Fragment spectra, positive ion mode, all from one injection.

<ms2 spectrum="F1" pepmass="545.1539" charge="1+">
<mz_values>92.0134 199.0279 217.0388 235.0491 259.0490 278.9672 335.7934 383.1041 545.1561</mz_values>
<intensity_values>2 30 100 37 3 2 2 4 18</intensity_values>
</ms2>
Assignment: Unknown. It comes off at 112 s.

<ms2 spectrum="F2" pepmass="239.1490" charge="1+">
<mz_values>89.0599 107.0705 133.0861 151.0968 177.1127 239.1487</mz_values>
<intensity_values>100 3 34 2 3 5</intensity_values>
<assignment>"C4H9O2+" "" "C6H13O3+" "" "" "C10H23O6+ (precursor)"</assignment>
</ms2>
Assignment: Composition C10H23O6+; not identified further. Possibly formed in the source. It comes off at 45 s.

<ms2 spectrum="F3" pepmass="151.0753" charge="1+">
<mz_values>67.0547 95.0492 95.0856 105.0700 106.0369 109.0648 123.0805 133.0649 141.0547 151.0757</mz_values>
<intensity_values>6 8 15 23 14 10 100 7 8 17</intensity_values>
<assignment>"C5H7+" "C6H7O+" "C7H11+" "C8H9+" "" "C7H9O+" "C8H11O+" "C9H9O+" "" "C9H11O2+ (precursor)"</assignment>
</ms2>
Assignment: Composition C9H11O2+; not identified further. It comes off at 85 s.

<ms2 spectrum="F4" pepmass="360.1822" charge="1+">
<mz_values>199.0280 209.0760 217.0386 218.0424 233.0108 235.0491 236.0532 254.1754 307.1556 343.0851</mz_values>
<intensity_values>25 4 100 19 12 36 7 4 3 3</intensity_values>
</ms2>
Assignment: Unknown. It comes off at 109 s.

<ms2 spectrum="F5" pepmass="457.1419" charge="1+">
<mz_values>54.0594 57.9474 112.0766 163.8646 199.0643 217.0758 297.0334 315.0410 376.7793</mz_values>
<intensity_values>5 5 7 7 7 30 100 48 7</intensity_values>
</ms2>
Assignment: Not annotated. It comes off at 53 s.

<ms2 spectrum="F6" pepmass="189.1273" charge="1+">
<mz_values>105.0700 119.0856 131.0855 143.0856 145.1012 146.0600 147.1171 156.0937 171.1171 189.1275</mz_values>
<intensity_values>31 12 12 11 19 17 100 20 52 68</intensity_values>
<assignment>"C8H9+" "C9H11+" "C10H11+" "C11H11+" "C11H13+" "" "C11H15+" "C12H12+•" "C13H15+" "C13H17O+ (precursor)"</assignment>
</ms2>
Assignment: Composition C13H17O+; not identified further. It comes off at 63 s.

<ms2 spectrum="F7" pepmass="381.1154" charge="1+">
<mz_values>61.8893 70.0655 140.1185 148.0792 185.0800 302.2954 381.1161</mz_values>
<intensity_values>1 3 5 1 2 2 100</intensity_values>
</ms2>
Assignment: No annotation. It comes off at 117 s.

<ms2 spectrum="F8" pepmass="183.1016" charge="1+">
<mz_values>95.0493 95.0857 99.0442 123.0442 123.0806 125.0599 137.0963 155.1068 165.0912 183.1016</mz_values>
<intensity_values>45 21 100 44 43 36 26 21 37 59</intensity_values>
<assignment>"C6H7O+" "C7H11+" "C5H7O2+" "C7H7O2+" "C8H11O+" "C7H9O2+" "C9H13O+" "C9H15O2+" "C10H13O2+" "C10H15O3+ (precursor)"</assignment>
</ms2>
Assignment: Composition C10H15O3+; not identified further. It comes off at 108 s.

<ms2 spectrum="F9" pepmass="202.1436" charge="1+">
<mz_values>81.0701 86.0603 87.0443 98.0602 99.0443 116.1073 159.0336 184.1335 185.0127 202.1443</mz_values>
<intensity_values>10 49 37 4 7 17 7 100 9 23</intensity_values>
<assignment>"C6H9+" "C4H8NO+" "C4H7O2+" "" "C5H7O2+" "C6H14NO+" "" "C10H18NO2+" "" "C10H20NO3+ (precursor)"</assignment>
</ms2>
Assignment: C10H20NO3+; most likely C10H19NO3 as [M+H]+. No structure assigned. It comes off at 45 s.

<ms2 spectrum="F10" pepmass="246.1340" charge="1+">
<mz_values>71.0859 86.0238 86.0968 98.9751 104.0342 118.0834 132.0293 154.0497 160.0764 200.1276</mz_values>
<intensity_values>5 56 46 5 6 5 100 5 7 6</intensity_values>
<assignment>"C5H11+" "C3H4NO2+" "C5H12N+" "" "C3H6NO3+" "" "C4H6NO4+" "" "C10H10NO+" "C10H18NO3+"</assignment>
</ms2>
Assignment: C11H20NO5+; most likely C11H19NO5 as [M+H]+. No structure assigned. It comes off at 106 s.
Candidates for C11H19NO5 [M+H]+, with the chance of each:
CCCCCC(=O)CC(NCC(=O)O)C(=O)O (in silico) 0.20
something else 0.80

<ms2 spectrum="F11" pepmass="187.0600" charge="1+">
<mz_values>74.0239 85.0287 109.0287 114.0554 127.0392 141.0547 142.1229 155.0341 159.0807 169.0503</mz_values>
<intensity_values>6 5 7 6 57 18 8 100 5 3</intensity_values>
<assignment>"" "C4H5O2+" "C6H5O2+" "" "C6H7O3+" "C7H9O3+" "" "C7H7O4+" "" ""</assignment>
</ms2>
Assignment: C8H11O5+; most likely C8H10O5 as [M+H]+. No structure assigned. It comes off at 95 s.
Candidates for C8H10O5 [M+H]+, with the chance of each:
5,6-dimethoxybenzene-1,2,4-triol, COc1c(O)cc(O)c(O)c1OC 0.08
3,6-dimethoxybenzene-1,2,4-triol, COc1cc(O)c(OC)c(O)c1O (in silico) 0.07
2,4-dimethoxybenzene-1,3,5-triol, COc1c(O)cc(O)c(OC)c1O 0.04
4R-Talactone B, COC(=O)CC1=C(O)C(=O)OC1C 0.04
something else 0.77

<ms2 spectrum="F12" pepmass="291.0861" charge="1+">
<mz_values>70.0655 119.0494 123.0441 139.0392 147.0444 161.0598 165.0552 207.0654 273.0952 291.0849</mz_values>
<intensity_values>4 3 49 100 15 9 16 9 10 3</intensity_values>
<assignment>"" "C8H7O+" "C7H7O2+" "C7H7O3+" "C9H7O2+" "C10H9O2+" "C9H9O3+" "C11H11O4+" "" "C15H15O6+ (precursor)"</assignment>
</ms2>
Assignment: [M+H]+, C15H14O6, Oc1cc(O)cc2c1CC(O)C(c1ccc(O)c(O)c1)O2, epicatechin [level 2] Alternative with the same formula: 3`,4,4`,5,7-Pentahydroxyflavan (Oc1cc(O)c2c(c1)OC(c1ccc(O)c(O)c1)CC2O). It comes off at 46 s.

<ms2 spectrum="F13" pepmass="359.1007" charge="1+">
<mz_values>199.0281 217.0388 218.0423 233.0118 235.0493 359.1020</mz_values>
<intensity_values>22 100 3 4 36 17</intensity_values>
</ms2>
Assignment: No confident match or formula. It comes off at 110 s.

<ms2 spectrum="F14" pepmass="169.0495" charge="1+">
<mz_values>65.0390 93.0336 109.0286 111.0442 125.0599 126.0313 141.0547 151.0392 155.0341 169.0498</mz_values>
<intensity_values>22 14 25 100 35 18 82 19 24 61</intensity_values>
<assignment>"C5H5+" "C6H5O+" "C6H5O2+" "C6H7O2+" "C7H9O2+" "C6H6O3+•" "C7H9O3+" "C8H7O3+" "C7H7O4+" "C8H9O4+ (precursor)"</assignment>
</ms2>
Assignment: Composition C8H9O4+; not identified further. It comes off at 115 s.

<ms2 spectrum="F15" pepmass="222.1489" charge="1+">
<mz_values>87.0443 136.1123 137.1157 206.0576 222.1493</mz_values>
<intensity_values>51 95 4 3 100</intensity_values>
<assignment>"C4H7O2+" "C9H14N+" "" "" "C13H20NO2+ (precursor)"</assignment>
</ms2>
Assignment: Composition C13H20NO2+; not identified further. It comes off at 119 s.

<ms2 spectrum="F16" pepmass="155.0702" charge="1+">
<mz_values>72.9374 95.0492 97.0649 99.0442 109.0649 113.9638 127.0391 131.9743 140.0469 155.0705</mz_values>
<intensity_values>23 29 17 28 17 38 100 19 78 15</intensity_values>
<assignment>"" "C6H7O+" "C6H9O+" "C5H7O2+" "C7H9O+" "" "C6H7O3+" "" "C7H8O3+•" "C8H11O3+ (precursor)"</assignment>
</ms2>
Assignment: C8H11O3+; most likely C8H10O3 as [M+H]+. No structure assigned. Class: Phenols. It comes off at 98 s.
Candidates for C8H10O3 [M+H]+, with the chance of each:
Syringol, COc1cccc(OC)c1O 0.23
2,5-Dimethoxyphenol, COc1ccc(OC)c(O)c1 0.06
2,4-Dimethoxyphenol, COc1ccc(O)c(OC)c1 0.04
something else 0.67

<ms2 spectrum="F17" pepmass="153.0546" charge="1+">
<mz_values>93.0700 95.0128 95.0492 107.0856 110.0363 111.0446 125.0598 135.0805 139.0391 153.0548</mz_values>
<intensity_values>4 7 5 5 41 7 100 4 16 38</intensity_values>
<assignment>"" "C5H3O2+" "C6H7O+" "" "C6H6O2+•" "C6H7O2+" "C7H9O2+" "" "C7H7O3+" "C8H9O3+ (precursor)"</assignment>
</ms2>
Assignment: Composition C8H9O3+; not identified further. It comes off at 113 s.

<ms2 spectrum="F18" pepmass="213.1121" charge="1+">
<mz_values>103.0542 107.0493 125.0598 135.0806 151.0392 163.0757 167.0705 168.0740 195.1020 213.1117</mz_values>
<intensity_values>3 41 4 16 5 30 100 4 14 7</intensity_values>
<assignment>"" "C7H7O+" "C7H9O2+" "C9H11O+" "C8H7O3+" "C10H11O2+" "C9H11O3+" "" "C11H15O3+" "C11H17O4+ (precursor)"</assignment>
</ms2>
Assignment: Composition C11H17O4+; not identified further. Class: Phenols. It comes off at 126 s.

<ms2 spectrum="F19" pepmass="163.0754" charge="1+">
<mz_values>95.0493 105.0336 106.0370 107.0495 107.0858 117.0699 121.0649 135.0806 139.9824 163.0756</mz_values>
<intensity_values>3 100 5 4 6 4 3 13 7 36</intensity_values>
<assignment>"" "C7H5O+" "" "" "C8H11+" "C9H9+" "" "C9H11O+" "" "C10H11O2+ (precursor)"</assignment>
</ms2>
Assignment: Composition C10H11O2+; not identified further. It comes off at 71 s.
Candidates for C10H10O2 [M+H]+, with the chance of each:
Allyl benzoate, C=CCOC(=O)c1ccccc1 0.21
Benzoylacetone, CC(=O)CC(=O)c1ccccc1 0.10
cyclopropyl benzoate, O=C(OC1CC1)c1ccccc1 0.06
something else 0.63

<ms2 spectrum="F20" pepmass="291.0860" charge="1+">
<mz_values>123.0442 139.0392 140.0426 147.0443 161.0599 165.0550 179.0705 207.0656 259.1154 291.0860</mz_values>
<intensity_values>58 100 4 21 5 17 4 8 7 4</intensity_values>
<assignment>"C7H7O2+" "C7H7O3+" "" "C9H7O2+" "C10H9O2+" "C9H9O3+" "C10H11O3+" "C11H11O4+" "" "C15H15O6+ (precursor)"</assignment>
</ms2>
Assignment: [M+H]+, C15H14O6, Oc1cc(O)c2c(c1)OC(c1ccc(O)c(O)c1)C(O)C2, epicatechin [level 2] Could also be 3`,4,4`,5,7-Pentahydroxyflavan (Oc1cc(O)c2c(c1)OC(c1ccc(O)c(O)c1)CC2O). It comes off at 76 s.

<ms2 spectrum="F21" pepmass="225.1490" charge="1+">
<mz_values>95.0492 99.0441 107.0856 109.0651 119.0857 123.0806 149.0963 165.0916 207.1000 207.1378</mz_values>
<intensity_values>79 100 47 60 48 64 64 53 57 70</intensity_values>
<assignment>"C6H7O+" "C5H7O2+" "C8H11+" "C7H9O+" "C9H11+" "C8H11O+" "C10H13O+" "C10H13O2+" "" "C13H19O2+"</assignment>
</ms2>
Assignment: Composition C13H21O3+; not identified further. It comes off at 121 s.

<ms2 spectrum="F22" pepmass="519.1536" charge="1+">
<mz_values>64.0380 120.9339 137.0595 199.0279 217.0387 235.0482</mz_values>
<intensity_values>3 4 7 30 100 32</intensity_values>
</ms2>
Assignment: Unknown. It comes off at 109 s.

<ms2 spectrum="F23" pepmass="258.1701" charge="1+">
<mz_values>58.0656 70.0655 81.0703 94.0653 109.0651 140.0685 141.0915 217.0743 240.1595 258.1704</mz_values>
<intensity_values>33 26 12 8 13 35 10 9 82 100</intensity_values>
<assignment>"C3H8N+" "C4H8N+" "C6H9+" "C6H8N+" "C7H9O+" "" "C8H13O2+" "" "C13H22NO3+" "C13H24NO4+ (precursor)"</assignment>
</ms2>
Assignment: Composition C13H24NO4+; not identified further. It comes off at 55 s.

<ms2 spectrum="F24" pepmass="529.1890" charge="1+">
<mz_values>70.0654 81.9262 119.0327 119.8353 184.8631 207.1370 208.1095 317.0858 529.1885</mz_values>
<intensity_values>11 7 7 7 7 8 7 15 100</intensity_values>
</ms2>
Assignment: No annotation. It comes off at 121 s.

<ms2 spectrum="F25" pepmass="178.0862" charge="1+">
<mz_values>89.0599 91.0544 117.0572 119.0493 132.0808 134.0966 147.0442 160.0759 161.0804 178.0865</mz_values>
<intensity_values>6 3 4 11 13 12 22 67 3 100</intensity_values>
<assignment>"" "C7H7+" "" "C8H7O+" "C9H10N+" "C9H12N+" "C9H7O2+" "C10H10NO+" "" "C10H12NO2+ (precursor)"</assignment>
</ms2>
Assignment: C10H12NO2+; most likely C10H11NO2 as [M+H]+. No structure assigned. It comes off at 102 s.
Candidates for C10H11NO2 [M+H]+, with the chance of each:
CN1CC23CC1C=CC2=CC(=O)O3 0.06
3-(methylaminomethyl)-3H-2-benzofuran-1-one, CNCC1OC(=O)c2ccccc21 0.06
something else 0.88

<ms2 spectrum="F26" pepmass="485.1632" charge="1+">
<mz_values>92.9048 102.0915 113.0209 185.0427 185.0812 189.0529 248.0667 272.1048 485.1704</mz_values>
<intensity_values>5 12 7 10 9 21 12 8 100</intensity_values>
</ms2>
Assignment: No annotation. It comes off at 114 s.

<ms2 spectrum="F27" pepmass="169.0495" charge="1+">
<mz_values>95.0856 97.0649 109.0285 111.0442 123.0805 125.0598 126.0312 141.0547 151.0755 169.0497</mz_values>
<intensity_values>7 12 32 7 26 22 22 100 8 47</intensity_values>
<assignment>"" "C6H9O+" "C6H5O2+" "C6H7O2+" "" "C7H9O2+" "C6H6O3+•" "C7H9O3+" "" "C8H9O4+ (precursor)"</assignment>
</ms2>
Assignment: C8H9O4+; most likely C8H8O4 as [M+H]+. No structure assigned. It comes off at 84 s.
Candidates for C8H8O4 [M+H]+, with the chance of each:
2,6-Dimethoxyquinone, COC1=CC(=O)C=C(OC)C1=O 0.18
2,5-Dimethoxy-1,4-benzoquinone, COC1=CC(=O)C(OC)=CC1=O 0.14
4,5-dimethoxycyclohexa-3,5-diene-1,2-dione, COC1=CC(=O)C(=O)C=C1OC 0.05
3,5-dimethoxycyclohexa-3,5-diene-1,2-dione, COC1=CC(=O)C(=O)C(OC)=C1 0.04
something else 0.59

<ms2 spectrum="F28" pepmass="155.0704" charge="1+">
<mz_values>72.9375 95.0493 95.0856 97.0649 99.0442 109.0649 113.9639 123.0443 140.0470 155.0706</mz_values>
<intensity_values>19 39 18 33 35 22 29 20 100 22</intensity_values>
<assignment>"" "C6H7O+" "" "C6H9O+" "C5H7O2+" "C7H9O+" "" "C7H7O2+" "C7H8O3+•" "C8H11O3+ (precursor)"</assignment>
</ms2>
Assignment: C8H11O3+; most likely C8H10O3 as [M+H]+. No structure assigned. It comes off at 60 s.

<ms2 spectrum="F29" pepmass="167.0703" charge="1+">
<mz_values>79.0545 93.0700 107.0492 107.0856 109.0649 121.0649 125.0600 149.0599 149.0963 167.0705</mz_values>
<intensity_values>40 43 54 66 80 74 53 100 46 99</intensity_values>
<assignment>"C6H7+" "C7H9+" "C7H7O+" "" "C7H9O+" "C8H9O+" "C7H9O2+" "C9H9O2+" "" "C9H11O3+ (precursor)"</assignment>
</ms2>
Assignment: Formula only (level 4): ion C9H11O3+; adduct uncertain. It comes off at 54 s.

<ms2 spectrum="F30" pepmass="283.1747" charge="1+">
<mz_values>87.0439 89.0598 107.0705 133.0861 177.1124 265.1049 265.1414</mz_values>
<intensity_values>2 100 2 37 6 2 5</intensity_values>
<assignment>"C4H7O2+" "C4H9O2+ (*CCOCCO)" "" "C6H13O3+ (*CCOCCOCCO)" "C8H17O4+ (*CCOCCOCCOCCO)" "" ""</assignment>
</ms2>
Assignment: Neutral formula C12H26O7 ([M+H]+); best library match Hexaethylene glycol, SMILES OCCOCCOCCOCCOCCOCCO. It comes off at 93 s.

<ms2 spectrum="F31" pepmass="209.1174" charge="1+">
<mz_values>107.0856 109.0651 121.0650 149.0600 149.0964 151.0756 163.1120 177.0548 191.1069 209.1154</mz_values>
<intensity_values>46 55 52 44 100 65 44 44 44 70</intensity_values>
<assignment>"C8H11+" "C7H9O+" "C8H9O+" "C9H9O2+" "C10H13O+" "C9H11O2+" "C11H15O+" "" "C12H15O2+" "C12H17O3+ (precursor)"</assignment>
</ms2>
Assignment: Composition C12H17O3+; not identified further. It comes off at 76 s.

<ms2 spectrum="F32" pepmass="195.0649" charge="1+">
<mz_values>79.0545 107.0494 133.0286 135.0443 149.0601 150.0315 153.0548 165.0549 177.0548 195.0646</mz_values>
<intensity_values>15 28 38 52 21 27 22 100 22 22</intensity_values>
<assignment>"C6H7+" "C7H7O+" "C8H5O2+" "C8H7O2+" "C9H9O2+" "C8H6O3+•" "C8H9O3+" "C9H9O3+" "C10H9O3+" "C10H11O4+ (precursor)"</assignment>
</ms2>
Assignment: Composition C10H11O4+; not identified further. It comes off at 45 s.

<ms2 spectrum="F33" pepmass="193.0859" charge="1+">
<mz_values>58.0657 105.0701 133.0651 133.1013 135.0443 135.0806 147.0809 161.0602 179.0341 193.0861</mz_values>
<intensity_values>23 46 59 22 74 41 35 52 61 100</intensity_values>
<assignment>"" "C8H9+" "C9H9O+" "" "C8H7O2+" "C9H11O+" "C10H11O+" "C10H9O2+" "" "C11H13O3+ (precursor)"</assignment>
</ms2>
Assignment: Composition C11H13O3+; not identified further. It comes off at 123 s.

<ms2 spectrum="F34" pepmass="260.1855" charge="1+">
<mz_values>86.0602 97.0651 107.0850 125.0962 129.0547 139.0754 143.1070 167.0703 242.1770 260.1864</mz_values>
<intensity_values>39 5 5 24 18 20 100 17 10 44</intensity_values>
<assignment>"C4H8NO+" "C6H9O+" "C8H11+" "C8H13O+" "C6H9O3+" "C8H11O2+" "C8H15O2+" "" "" "C13H26NO4+ (precursor)"</assignment>
</ms2>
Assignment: Composition C13H26NO4+; not identified further. It comes off at 108 s.

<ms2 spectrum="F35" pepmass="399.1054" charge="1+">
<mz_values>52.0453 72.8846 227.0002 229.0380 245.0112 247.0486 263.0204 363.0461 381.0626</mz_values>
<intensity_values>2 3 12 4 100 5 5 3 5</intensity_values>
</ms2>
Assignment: No annotation. It comes off at 71 s.

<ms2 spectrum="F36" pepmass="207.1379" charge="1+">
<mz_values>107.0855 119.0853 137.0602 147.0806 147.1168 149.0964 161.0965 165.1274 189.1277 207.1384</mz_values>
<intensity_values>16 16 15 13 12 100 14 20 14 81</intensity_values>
<assignment>"C8H11+" "C9H11+" "C8H9O2+" "C10H11O+" "C11H15+" "C10H13O+" "C11H13O+" "C11H17O+" "C13H17O+" "C13H19O2+ (precursor)"</assignment>
</ms2>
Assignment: C13H19O2+; most likely C13H18O2 as [M+H]+. No structure assigned. It comes off at 77 s.
Candidates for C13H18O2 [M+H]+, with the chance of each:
4-Oxo-b-ionone, CC(=O)C=CC1=C(C)C(=O)CCC1(C)C 0.07
CC1=CCC2(O1)C(C)=CC(=O)CC2(C)C 0.06
3,5,5-trimethyl-4-[(E)-3-oxobut-1-enyl]cyclohex-3-en-1-one, CC(=O)C=CC1=C(C)CC(=O)CC1(C)C 0.05
something else 0.82

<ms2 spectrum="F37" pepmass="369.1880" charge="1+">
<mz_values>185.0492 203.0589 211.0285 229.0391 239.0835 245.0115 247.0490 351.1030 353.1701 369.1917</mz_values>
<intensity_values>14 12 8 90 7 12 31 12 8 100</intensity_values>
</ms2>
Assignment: No confident match or formula. It comes off at 74 s.

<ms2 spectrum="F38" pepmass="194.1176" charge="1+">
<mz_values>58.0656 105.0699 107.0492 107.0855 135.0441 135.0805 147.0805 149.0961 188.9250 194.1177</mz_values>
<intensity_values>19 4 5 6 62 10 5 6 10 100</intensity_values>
<assignment>"C3H8N+" "C8H9+" "C7H7O+" "C8H11+" "C8H7O2+" "C9H11O+" "C10H11O+" "C10H13O+" "" "C11H16NO2+ (precursor)"</assignment>
</ms2>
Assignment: Composition C11H16NO2+; not identified further. It comes off at 84 s.

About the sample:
Sample origin: Homo sapiens
MS platform: Q Exactive
Swab type: S3
Method: C18 RP-UHPLC Q Exactive positive
Extract: 50% ethanol
Material: feces
Project: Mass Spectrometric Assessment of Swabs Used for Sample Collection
